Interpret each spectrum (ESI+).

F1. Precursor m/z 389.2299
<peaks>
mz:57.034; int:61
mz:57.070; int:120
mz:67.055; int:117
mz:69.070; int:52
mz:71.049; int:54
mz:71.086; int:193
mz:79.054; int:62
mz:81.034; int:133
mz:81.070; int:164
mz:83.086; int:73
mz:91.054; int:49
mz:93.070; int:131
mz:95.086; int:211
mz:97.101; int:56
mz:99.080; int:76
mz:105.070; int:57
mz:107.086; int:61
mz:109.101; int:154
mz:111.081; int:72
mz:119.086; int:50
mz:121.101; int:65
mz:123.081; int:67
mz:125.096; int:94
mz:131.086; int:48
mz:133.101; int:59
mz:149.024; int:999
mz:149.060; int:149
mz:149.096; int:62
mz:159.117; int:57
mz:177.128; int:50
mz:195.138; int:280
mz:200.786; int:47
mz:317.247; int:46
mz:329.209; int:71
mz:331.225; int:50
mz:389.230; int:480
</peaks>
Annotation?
Ion C21H34NaO5+, likely [M+Na]+ of C21H34O5; structure open. (p = 0.94). Retention time: 4.6 min.
Assigned peaks: 57.034 C3H5O+; 57.070 C4H9+; 67.055 C5H7+; 69.070 C5H9+; 71.049 C4H7O+; 71.086 C5H11+; 79.054 C6H7+; 81.034 C5H5O+; 81.070 C6H9+; 83.086 C6H11+; 91.054 C7H7+; 93.070 C7H9+; 95.086 C7H11+; 97.101 C7H13+; 99.080 C6H11O+; 105.070 C8H9+; 107.086 C8H11+; 109.101 C8H13+; 111.081 C7H11O+; 119.086 C9H11+; 121.101 C9H13+; 123.081 C8H11O+; 125.096 C8H13O+; 131.086 C10H11+; 133.101 C10H13+; 149.024 C8H5O3+; 149.060 C9H9O2+; 149.096 C10H13O+; 159.117 C12H15+; 177.128 C12H17O+; 195.138 C12H19O2+; 329.209 C19H30NaO3+ (loss of C2H4O2); 331.225 C19H32NaO3+ (loss of C2H2O2); 389.230 C21H34NaO5+ (precursor)

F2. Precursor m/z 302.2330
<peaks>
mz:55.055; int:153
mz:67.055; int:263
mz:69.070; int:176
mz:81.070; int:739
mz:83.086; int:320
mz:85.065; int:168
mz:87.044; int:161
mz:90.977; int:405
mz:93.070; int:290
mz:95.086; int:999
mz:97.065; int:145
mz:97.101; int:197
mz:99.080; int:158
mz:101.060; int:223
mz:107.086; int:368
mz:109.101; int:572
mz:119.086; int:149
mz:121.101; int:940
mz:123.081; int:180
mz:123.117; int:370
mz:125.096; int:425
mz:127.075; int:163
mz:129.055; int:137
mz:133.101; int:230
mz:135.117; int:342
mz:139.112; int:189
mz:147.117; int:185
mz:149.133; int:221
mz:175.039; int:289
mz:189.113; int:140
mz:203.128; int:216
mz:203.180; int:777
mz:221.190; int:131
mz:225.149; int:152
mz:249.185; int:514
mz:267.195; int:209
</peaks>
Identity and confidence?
Ion C16H32NO4+, likely [M+NH4]+ of C16H28O4; structure open. (p = 0.95). Retention time: 4.2 min.
Assigned peaks: 55.055 C4H7+; 67.055 C5H7+; 69.070 C5H9+; 81.070 C6H9+; 83.086 C6H11+; 85.065 C5H9O+; 87.044 C4H7O2+; 93.070 C7H9+; 95.086 C7H11+; 97.065 C6H9O+; 97.101 C7H13+; 99.080 C6H11O+; 101.060 C5H9O2+; 107.086 C8H11+; 109.101 C8H13+; 119.086 C9H11+; 121.101 C9H13+; 123.081 C8H11O+; 123.117 C9H15+; 125.096 C8H13O+; 127.075 C7H11O2+; 129.055 C6H9O3+; 133.101 C10H13+; 135.117 C10H15+; 139.112 C9H15O+; 147.117 C11H15+; 149.133 C11H17+; 189.113 C9H17O4+; 203.128 C10H19O4+ (loss of C6H13N); 203.180 C15H23+ (loss of CH9NO4); 221.190 C15H25O+ (loss of CH7NO3); 225.149 C13H21O3+ (loss of C3H11NO); 249.185 C16H25O2+ (loss of 2 H2O + NH3); 267.195 C16H27O3+ (loss of H2O + NH3)

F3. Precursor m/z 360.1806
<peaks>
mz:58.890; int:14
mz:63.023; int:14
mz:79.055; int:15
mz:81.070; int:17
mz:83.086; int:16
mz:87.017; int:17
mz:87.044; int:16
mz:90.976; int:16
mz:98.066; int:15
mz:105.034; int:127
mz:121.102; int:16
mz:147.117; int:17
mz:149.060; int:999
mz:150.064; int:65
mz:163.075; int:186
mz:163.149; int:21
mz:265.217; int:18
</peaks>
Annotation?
Ion formula probably C20H26NO5+. (p = 0.53). Retention time: 5.1 min.
Assigned peaks: 105.034 C7H5O+; 149.060 C9H9O2+; 163.075 C10H11O2+

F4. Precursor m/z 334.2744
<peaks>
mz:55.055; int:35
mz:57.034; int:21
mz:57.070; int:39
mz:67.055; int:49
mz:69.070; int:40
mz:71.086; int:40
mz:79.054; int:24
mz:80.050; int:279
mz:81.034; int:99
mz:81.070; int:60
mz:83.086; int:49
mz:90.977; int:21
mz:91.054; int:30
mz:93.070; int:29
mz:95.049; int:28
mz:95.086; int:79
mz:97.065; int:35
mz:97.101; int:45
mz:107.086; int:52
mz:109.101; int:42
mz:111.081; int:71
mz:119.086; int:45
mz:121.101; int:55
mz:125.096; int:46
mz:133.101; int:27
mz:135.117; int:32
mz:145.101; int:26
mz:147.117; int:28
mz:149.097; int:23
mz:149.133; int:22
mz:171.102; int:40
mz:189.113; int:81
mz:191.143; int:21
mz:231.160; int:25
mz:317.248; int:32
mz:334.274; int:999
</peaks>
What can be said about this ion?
Ion formula probably C21H36NO2+. (p = 0.87). Retention time: 4.4 min.
Assigned peaks: 55.055 C4H7+; 57.034 C3H5O+; 57.070 C4H9+; 67.055 C5H7+; 69.070 C5H9+; 71.086 C5H11+; 79.054 C6H7+; 80.050 C5H6N+; 81.034 C5H5O+; 81.070 C6H9+; 83.086 C6H11+; 91.054 C7H7+; 93.070 C7H9+; 95.049 C6H7O+; 95.086 C7H11+; 97.065 C6H9O+; 97.101 C7H13+; 107.086 C8H11+; 109.101 C8H13+; 111.081 C7H11O+; 119.086 C9H11+; 121.101 C9H13+; 125.096 C8H13O+; 133.101 C10H13+; 135.117 C10H15+; 145.101 C11H13+; 147.117 C11H15+; 149.097 C10H13O+; 149.133 C11H17+; 191.143 C13H19O+; 317.248 C21H33O2+ (loss of NH3); 334.274 C21H36NO2+ (precursor)

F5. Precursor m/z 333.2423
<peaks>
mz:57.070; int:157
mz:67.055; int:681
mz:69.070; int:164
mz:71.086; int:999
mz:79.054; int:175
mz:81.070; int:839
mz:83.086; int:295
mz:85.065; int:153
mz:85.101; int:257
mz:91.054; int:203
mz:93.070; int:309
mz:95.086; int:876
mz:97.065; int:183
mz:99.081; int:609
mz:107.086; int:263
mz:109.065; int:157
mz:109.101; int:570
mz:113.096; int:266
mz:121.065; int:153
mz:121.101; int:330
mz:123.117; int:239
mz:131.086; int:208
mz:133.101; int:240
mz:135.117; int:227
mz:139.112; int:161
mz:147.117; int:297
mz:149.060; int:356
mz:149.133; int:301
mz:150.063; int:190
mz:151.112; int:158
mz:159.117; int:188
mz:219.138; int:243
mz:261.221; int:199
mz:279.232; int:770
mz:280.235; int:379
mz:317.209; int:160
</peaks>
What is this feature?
Composition C21H33O3+; not identified further. (p = 0.97). Retention time: 4.8 min.
Assigned peaks: 57.070 C4H9+; 67.055 C5H7+; 69.070 C5H9+; 71.086 C5H11+; 79.054 C6H7+; 81.070 C6H9+; 83.086 C6H11+; 85.065 C5H9O+; 85.101 C6H13+; 91.054 C7H7+; 93.070 C7H9+; 95.086 C7H11+; 97.065 C6H9O+; 99.081 C6H11O+; 107.086 C8H11+; 109.065 C7H9O+; 109.101 C8H13+; 113.096 C7H13O+; 121.065 C8H9O+; 121.101 C9H13+; 123.117 C9H15+; 131.086 C10H11+; 133.101 C10H13+; 135.117 C10H15+; 139.112 C9H15O+; 147.117 C11H15+; 149.060 C9H9O2+; 149.133 C11H17+; 151.112 C10H15O+; 159.117 C12H15+; 219.138 C14H19O2+; 261.221 C18H29O+ (loss of C3H4O2); 279.232 C18H31O2+ (loss of C3H2O)

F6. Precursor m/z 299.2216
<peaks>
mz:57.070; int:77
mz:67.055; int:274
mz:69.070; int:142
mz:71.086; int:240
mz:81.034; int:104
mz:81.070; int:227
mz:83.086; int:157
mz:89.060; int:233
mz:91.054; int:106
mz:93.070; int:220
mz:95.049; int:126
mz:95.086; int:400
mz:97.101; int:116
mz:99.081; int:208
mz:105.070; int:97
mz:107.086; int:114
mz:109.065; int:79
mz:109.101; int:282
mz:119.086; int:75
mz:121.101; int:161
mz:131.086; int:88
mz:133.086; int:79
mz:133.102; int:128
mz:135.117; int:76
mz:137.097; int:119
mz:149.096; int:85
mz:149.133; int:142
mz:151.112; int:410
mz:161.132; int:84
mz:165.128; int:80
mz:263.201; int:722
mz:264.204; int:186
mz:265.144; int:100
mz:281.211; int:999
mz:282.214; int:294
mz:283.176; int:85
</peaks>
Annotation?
Ion C17H31O4+, likely [M+H]+ of C17H30O4; structure open. (p = 0.84). Retention time: 4.9 min.
Assigned peaks: 57.070 C4H9+; 67.055 C5H7+; 69.070 C5H9+; 71.086 C5H11+; 81.034 C5H5O+; 81.070 C6H9+; 83.086 C6H11+; 91.054 C7H7+; 93.070 C7H9+; 95.049 C6H7O+; 95.086 C7H11+; 97.101 C7H13+; 99.081 C6H11O+; 105.070 C8H9+; 107.086 C8H11+; 109.065 C7H9O+; 109.101 C8H13+; 119.086 C9H11+; 121.101 C9H13+; 131.086 C10H11+; 133.102 C10H13+; 135.117 C10H15+; 137.097 C9H13O+; 149.096 C10H13O+; 149.133 C11H17+; 151.112 C10H15O+; 161.132 C12H17+; 165.128 C11H17O+; 263.201 C17H27O2+ (loss of 2 H2O); 281.211 C17H29O3+ (loss of H2O)

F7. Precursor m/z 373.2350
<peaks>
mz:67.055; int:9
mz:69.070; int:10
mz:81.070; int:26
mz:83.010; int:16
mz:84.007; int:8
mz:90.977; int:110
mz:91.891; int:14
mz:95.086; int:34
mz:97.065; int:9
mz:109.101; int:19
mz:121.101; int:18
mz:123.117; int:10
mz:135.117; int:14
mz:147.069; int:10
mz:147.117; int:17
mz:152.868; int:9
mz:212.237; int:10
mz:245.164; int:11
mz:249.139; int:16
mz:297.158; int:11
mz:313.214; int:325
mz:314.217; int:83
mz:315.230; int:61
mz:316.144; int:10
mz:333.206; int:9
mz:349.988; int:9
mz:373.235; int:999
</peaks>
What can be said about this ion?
Ion C21H34NaO4+, likely [M+Na]+ of C21H34O4; structure open. (p = 0.97). Retention time: 4.9 min.
Assigned peaks: 81.070 C6H9+; 83.010 C2H4NaO2+; 95.086 C7H11+; 109.101 C8H13+; 121.101 C9H13+; 135.117 C10H15+; 147.117 C11H15+; 313.214 C19H30NaO2+ (loss of C2H4O2); 315.230 C19H32NaO2+ (loss of C2H2O2); 373.235 C21H34NaO4+ (precursor)

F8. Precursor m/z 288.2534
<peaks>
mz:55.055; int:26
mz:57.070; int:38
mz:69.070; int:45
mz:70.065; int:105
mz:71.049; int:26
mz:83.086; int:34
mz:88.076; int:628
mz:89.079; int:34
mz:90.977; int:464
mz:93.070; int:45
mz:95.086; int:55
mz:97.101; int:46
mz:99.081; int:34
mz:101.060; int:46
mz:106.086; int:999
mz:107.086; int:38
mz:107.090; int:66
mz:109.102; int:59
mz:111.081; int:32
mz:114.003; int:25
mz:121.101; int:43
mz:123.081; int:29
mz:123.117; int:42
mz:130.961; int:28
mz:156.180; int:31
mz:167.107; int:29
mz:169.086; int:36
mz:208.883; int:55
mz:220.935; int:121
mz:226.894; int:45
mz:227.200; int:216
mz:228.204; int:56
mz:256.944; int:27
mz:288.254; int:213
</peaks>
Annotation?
[M+H]+ of C16H33NO3: Lauryl diethanolamide, CCCCCCCCCCCC(=O)N(CCO)CCO, or an isomer much like it. Class: Fatty Acyls. (p = 0.91). Retention time: 4.8 min.
Structure candidates for C16H33NO3 [M+H]+, most likely first: Lauryl diethanolamide, CCCCCCCCCCCC(=O)N(CCO)CCO, p=0.91; none of these, p=0.09
Assigned peaks: 69.070 C5H9+; 70.065 C4H8N+; 88.076 C4H10NO+; 93.070 C7H9+; 95.086 C7H11+; 97.101 C7H13+; 101.060 C5H9O2+; 106.086 C4H12NO2+; 109.102 C8H13+; 121.101 C9H13+; 123.117 C9H15+; 227.200 C14H27O2+ (loss of C2H7NO); 288.254 C16H34NO3+ (precursor)

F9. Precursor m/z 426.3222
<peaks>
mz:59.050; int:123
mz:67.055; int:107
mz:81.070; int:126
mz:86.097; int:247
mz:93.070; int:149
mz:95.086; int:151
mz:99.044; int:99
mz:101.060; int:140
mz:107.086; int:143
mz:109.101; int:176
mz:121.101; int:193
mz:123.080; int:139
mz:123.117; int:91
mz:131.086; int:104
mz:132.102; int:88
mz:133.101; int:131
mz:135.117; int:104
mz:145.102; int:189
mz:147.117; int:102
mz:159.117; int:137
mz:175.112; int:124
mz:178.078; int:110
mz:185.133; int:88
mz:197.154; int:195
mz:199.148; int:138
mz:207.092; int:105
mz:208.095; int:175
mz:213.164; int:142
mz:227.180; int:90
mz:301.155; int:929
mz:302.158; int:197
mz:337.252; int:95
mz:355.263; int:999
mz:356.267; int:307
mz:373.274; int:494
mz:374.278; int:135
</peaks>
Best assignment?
Composition C24H44NO5+; not identified further. Class: Steroids and steroid derivatives. (p = 1.00). Retention time: 4.3 min.
Assigned peaks: 59.050 C3H7O+; 67.055 C5H7+; 81.070 C6H9+; 93.070 C7H9+; 95.086 C7H11+; 99.044 C5H7O2+; 101.060 C5H9O2+; 107.086 C8H11+; 109.101 C8H13+; 121.101 C9H13+; 123.080 C8H11O+; 123.117 C9H15+; 131.086 C10H11+; 133.101 C10H13+; 135.117 C10H15+; 145.102 C11H13+; 147.117 C11H15+; 159.117 C12H15+; 175.112 C12H15O+; 178.078 C14H10+•; 185.133 C14H17+; 197.154 C12H21O2+; 199.148 C15H19+; 213.164 C16H21+; 227.180 C17H23+; 337.252 C24H33O+ (loss of H11NO4); 355.263 C24H35O2+ (loss of H9NO3); 373.274 C24H37O3+ (loss of 2 H2O + NH3)

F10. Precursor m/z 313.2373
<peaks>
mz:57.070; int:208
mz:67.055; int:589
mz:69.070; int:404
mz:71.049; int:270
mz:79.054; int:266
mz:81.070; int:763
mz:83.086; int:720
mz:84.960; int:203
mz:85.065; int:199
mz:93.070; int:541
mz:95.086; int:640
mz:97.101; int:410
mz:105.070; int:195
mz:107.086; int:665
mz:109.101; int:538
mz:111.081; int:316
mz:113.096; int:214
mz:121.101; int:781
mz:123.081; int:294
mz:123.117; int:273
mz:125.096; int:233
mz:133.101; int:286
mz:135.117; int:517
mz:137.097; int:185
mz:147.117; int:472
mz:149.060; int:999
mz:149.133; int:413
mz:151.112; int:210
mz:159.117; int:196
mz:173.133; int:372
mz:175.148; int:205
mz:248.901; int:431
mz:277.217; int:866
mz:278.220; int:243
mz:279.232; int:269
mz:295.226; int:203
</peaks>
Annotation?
Level 3: related to FA 18:1;O2, with -H2 (-2.0157 Da). 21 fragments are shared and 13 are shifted. Likely C18H32O4, observed as [M+H]+. Treat the relationship as a lead only. Retention time: 4.9 min.
Assigned peaks: 57.070 C4H9+; 67.055 C5H7+; 69.070 C5H9+; 71.049 C4H7O+; 79.054 C6H7+; 81.070 C6H9+; 83.086 C6H11+; 85.065 C5H9O+; 93.070 C7H9+; 95.086 C7H11+; 97.101 C7H13+; 105.070 C8H9+; 107.086 C8H11+; 109.101 C8H13+; 111.081 C7H11O+; 113.096 C7H13O+; 121.101 C9H13+; 123.117 C9H15+; 133.101 C10H13+; 135.117 C10H15+; 147.117 C11H15+; 149.060 C9H9O2+; 149.133 C11H17+; 151.112 C10H15O+; 159.117 C12H15+; 277.217 C18H29O2+ (loss of 2 H2O)

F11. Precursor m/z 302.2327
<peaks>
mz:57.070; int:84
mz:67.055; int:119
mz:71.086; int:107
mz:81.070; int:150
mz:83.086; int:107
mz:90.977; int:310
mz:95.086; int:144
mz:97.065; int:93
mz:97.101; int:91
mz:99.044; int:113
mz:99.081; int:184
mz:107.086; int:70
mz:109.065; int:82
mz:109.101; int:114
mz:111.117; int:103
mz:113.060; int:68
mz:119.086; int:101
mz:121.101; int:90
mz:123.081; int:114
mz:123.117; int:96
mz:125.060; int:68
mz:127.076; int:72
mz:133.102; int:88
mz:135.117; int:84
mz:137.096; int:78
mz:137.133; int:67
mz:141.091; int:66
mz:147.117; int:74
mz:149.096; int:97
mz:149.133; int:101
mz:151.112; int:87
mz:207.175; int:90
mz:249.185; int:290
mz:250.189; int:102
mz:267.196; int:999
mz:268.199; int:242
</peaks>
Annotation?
Ion C16H32NO4+, likely [M+NH4]+ of C16H28O4; structure open. (p = 0.97). Retention time: 4.6 min.
Assigned peaks: 57.070 C4H9+; 67.055 C5H7+; 71.086 C5H11+; 81.070 C6H9+; 83.086 C6H11+; 95.086 C7H11+; 97.065 C6H9O+; 97.101 C7H13+; 99.044 C5H7O2+; 99.081 C6H11O+; 107.086 C8H11+; 109.065 C7H9O+; 109.101 C8H13+; 111.117 C8H15+; 113.060 C6H9O2+; 119.086 C9H11+; 121.101 C9H13+; 123.081 C8H11O+; 123.117 C9H15+; 125.060 C7H9O2+; 127.076 C7H11O2+; 133.102 C10H13+; 135.117 C10H15+; 137.096 C9H13O+; 137.133 C10H17+; 141.091 C8H13O2+; 147.117 C11H15+; 149.096 C10H13O+; 149.133 C11H17+; 151.112 C10H15O+; 207.175 C14H23O+ (loss of C2H9NO3); 249.185 C16H25O2+ (loss of 2 H2O + NH3); 267.196 C16H27O3+ (loss of H2O + NH3)

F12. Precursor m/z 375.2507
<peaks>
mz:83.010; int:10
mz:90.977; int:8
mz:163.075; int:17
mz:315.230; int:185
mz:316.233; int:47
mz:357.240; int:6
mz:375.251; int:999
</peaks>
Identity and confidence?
Ion C21H36NaO4+, likely [M+Na]+ of C21H36O4; structure open. (p = 0.99). Retention time: 4.8 min.
Assigned peaks: 83.010 C2H4NaO2+; 163.075 C10H11O2+; 315.230 C19H32NaO2+ (loss of C2H4O2); 375.251 C21H36NaO4+ (precursor)

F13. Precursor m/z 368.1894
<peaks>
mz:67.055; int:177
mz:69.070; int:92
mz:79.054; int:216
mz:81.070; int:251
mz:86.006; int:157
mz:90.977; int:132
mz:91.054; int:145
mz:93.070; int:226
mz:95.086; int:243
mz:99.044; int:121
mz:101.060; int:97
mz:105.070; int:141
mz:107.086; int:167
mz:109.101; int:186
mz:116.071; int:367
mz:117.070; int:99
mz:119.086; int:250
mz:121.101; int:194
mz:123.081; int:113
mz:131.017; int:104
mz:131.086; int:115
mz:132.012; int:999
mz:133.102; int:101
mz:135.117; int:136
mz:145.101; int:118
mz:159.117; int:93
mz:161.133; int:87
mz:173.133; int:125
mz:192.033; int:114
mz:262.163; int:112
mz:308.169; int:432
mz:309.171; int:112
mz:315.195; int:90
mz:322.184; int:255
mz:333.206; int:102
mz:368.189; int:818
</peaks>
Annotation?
Ion C19H30NO4S+, likely [M+H]+ of C19H29NO4S; structure open. (p = 0.88). Retention time: 4.1 min.
Assigned peaks: 67.055 C5H7+; 69.070 C5H9+; 79.054 C6H7+; 81.070 C6H9+; 86.006 C3H4NS+; 91.054 C7H7+; 93.070 C7H9+; 95.086 C7H11+; 99.044 C5H7O2+; 101.060 C5H9O2+; 105.070 C8H9+; 107.086 C8H11+; 109.101 C8H13+; 116.071 C5H10NO2+; 117.070 C9H9+; 119.086 C9H11+; 121.101 C9H13+; 123.081 C8H11O+; 131.017 C5H7O2S+; 131.086 C10H11+; 132.012 C4H6NO2S+; 133.102 C10H13+; 135.117 C10H15+; 145.101 C11H13+; 159.117 C12H15+; 161.133 C12H17+; 173.133 C13H17+; 192.033 C6H10NO4S+; 262.163 C16H24NS+; 308.169 C17H26NO2S+ (loss of C2H4O2); 322.184 C18H28NO2S+ (loss of CH2O2); 368.189 C19H30NO4S+ (precursor)

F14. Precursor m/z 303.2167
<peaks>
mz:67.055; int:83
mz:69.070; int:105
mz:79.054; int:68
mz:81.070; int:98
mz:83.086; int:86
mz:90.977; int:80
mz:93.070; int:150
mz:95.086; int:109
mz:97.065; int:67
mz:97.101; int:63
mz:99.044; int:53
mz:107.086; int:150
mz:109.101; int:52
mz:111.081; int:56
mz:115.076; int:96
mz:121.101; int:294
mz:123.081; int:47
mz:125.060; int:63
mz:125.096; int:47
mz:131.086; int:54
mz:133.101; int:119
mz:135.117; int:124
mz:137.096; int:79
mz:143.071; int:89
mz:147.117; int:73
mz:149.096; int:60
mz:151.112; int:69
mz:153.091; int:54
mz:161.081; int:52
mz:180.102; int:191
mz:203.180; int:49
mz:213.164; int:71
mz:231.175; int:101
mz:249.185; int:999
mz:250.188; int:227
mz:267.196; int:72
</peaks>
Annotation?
Ion C16H31O5+, likely [M+H]+ of C16H30O5; structure open. Class: Fatty Acyls. (p = 0.98). Retention time: 3.9 min.
Assigned peaks: 67.055 C5H7+; 69.070 C5H9+; 79.054 C6H7+; 81.070 C6H9+; 83.086 C6H11+; 93.070 C7H9+; 95.086 C7H11+; 97.065 C6H9O+; 97.101 C7H13+; 99.044 C5H7O2+; 107.086 C8H11+; 109.101 C8H13+; 111.081 C7H11O+; 115.076 C6H11O2+; 121.101 C9H13+; 123.081 C8H11O+; 125.060 C7H9O2+; 125.096 C8H13O+; 131.086 C10H11+; 133.101 C10H13+; 135.117 C10H15+; 137.096 C9H13O+; 143.071 C7H11O3+; 147.117 C11H15+; 149.096 C10H13O+; 151.112 C10H15O+; 153.091 C9H13O2+; 161.081 C7H13O4+; 203.180 C15H23+; 213.164 C16H21+ (loss of H10O5); 231.175 C16H23O+ (loss of H8O4); 249.185 C16H25O2+ (loss of 3 H2O); 267.196 C16H27O3+ (loss of 2 H2O)

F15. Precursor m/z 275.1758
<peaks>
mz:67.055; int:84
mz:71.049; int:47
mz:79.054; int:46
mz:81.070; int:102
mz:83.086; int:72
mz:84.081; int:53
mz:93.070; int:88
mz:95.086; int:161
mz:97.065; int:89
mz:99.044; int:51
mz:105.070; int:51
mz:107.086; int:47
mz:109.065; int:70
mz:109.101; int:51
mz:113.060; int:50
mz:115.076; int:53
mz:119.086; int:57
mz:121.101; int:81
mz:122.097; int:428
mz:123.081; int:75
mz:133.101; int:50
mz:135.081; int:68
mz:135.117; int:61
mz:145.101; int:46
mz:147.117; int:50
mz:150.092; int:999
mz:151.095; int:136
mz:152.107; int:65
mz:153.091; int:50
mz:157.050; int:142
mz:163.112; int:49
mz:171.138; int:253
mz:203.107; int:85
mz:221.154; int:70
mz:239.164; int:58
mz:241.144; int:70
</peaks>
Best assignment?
Composition C16H23N2O2+; not identified further. May be an in-source fragment. (p = 0.94). Retention time: 3.9 min.
Assigned peaks: 67.055 C5H7+; 71.049 C4H7O+; 79.054 C6H7+; 81.070 C6H9+; 83.086 C6H11+; 84.081 C5H10N+; 93.070 C7H9+; 95.086 C7H11+; 97.065 C6H9O+; 99.044 C5H7O2+; 105.070 C8H9+; 107.086 C8H11+; 109.065 C7H9O+; 109.101 C8H13+; 113.060 C6H9O2+; 115.076 C6H11O2+; 119.086 C9H11+; 121.101 C9H13+; 122.097 C8H12N+; 123.081 C8H11O+; 133.101 C10H13+; 135.081 C9H11O+; 135.117 C10H15+; 145.101 C11H13+; 147.117 C11H15+; 150.092 C9H12NO+; 152.107 C9H14NO+; 153.091 C9H13O2+; 163.112 C11H15O+; 171.138 C10H19O2+; 203.107 C13H15O2+ (loss of C3H8N2); 221.154 C14H21O2+ (loss of C2H2N2)

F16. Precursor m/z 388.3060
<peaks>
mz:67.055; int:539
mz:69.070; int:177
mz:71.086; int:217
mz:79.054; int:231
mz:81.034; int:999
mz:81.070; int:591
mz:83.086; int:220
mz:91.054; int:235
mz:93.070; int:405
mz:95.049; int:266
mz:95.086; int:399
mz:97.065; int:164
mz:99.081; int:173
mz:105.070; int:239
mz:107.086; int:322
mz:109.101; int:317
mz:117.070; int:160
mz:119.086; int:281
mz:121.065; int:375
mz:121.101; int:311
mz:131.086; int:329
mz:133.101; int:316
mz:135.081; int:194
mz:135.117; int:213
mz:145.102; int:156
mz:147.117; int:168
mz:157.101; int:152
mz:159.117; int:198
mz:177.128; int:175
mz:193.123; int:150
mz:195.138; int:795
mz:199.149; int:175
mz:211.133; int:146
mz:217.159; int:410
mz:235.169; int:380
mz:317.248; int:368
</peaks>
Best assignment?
Ion C21H42NO5+, likely [M+NH4]+ of C21H38O5; structure open. Class: Fatty Acyls. (p = 0.96). Retention time: 4.5 min.
Assigned peaks: 67.055 C5H7+; 69.070 C5H9+; 71.086 C5H11+; 79.054 C6H7+; 81.034 C5H5O+; 81.070 C6H9+; 83.086 C6H11+; 91.054 C7H7+; 93.070 C7H9+; 95.049 C6H7O+; 95.086 C7H11+; 97.065 C6H9O+; 99.081 C6H11O+; 105.070 C8H9+; 107.086 C8H11+; 109.101 C8H13+; 117.070 C9H9+; 119.086 C9H11+; 121.065 C8H9O+; 121.101 C9H13+; 131.086 C10H11+; 133.101 C10H13+; 135.081 C9H11O+; 135.117 C10H15+; 145.102 C11H13+; 147.117 C11H15+; 157.101 C12H13+; 159.117 C12H15+; 177.128 C12H17O+; 193.123 C12H17O2+; 195.138 C12H19O2+; 199.149 C15H19+; 211.133 C12H19O3+; 317.248 C21H33O2+ (loss of H9NO3)

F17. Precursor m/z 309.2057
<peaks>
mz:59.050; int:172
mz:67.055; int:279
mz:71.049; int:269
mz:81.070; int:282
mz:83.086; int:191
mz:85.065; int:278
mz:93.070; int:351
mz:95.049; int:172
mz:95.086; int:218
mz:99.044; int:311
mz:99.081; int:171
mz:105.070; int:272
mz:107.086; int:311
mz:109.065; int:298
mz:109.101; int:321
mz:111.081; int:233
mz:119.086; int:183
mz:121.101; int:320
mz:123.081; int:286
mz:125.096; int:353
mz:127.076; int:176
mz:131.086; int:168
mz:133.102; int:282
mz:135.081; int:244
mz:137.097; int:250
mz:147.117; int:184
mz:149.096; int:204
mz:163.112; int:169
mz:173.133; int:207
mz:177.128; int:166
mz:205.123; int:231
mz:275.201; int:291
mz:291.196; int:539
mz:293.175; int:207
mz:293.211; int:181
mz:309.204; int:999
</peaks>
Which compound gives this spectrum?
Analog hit: FA 18:3;O2 | [M+H-H2O]+ | delta +15.9949 | +O. 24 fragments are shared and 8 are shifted. Ion formula C18H29O4+. The scaffold is a hypothesis. Retention time: 3.9 min.
Assigned peaks: 67.055 C5H7+; 71.049 C4H7O+; 81.070 C6H9+; 83.086 C6H11+; 85.065 C5H9O+; 93.070 C7H9+; 95.049 C6H7O+; 95.086 C7H11+; 99.044 C5H7O2+; 99.081 C6H11O+; 105.070 C8H9+; 107.086 C8H11+; 109.065 C7H9O+; 109.101 C8H13+; 111.081 C7H11O+; 119.086 C9H11+; 121.101 C9H13+; 123.081 C8H11O+; 125.096 C8H13O+; 127.076 C7H11O2+; 131.086 C10H11+; 133.102 C10H13+; 135.081 C9H11O+; 137.097 C9H13O+; 147.117 C11H15+; 149.096 C10H13O+; 163.112 C11H15O+; 177.128 C12H17O+; 291.196 C18H27O3+ (loss of H2O); 309.204 C18H29O4+ (precursor)

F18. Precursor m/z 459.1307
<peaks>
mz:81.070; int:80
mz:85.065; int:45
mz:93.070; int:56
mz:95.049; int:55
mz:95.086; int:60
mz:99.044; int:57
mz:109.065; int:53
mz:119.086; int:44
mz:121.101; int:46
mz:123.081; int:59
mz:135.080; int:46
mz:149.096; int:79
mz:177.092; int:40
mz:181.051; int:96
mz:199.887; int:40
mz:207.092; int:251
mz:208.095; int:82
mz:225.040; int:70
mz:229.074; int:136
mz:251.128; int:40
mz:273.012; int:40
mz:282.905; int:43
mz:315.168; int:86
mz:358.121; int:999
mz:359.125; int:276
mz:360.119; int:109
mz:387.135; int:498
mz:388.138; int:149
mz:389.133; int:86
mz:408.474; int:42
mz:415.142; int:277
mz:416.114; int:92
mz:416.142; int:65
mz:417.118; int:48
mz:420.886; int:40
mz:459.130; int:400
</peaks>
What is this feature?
[M+Na]+ of C22H21ClN6O2: Losartan carboxylic acid, CCCCc1nc(Cl)c(C(=O)O)n1Cc1ccc(-c2ccccc2-c2nn[nH]n2)cc1. (p = 0.97). Retention time: 4.3 min.
Structure candidates for C22H21ClN6O2 [M+Na]+, most likely first: Losartan carboxylic acid, CCCCc1nc(Cl)c(C(=O)O)n1Cc1ccc(-c2ccccc2-c2nn[nH]n2)cc1, p=0.97; none of these, p=0.03
Assigned peaks: 81.070 C6H9+; 85.065 C5H9O+; 93.070 C7H9+; 95.049 C6H7O+; 95.086 C7H11+; 99.044 C5H7O2+; 109.065 C7H9O+; 119.086 C9H11+; 121.101 C9H13+; 123.081 C8H11O+; 135.080 C9H11O+; 149.096 C10H13O+; 415.142 C21H21ClN6Na+ (loss of CO2); 459.130 C22H21ClN6NaO2+ (precursor)

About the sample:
Species: Homo sapiens
MS platform: Q Exactive
Study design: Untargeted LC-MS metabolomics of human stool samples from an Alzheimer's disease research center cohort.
Material: stool
Dataset: U19 Stanford ADRC Samples
Accession: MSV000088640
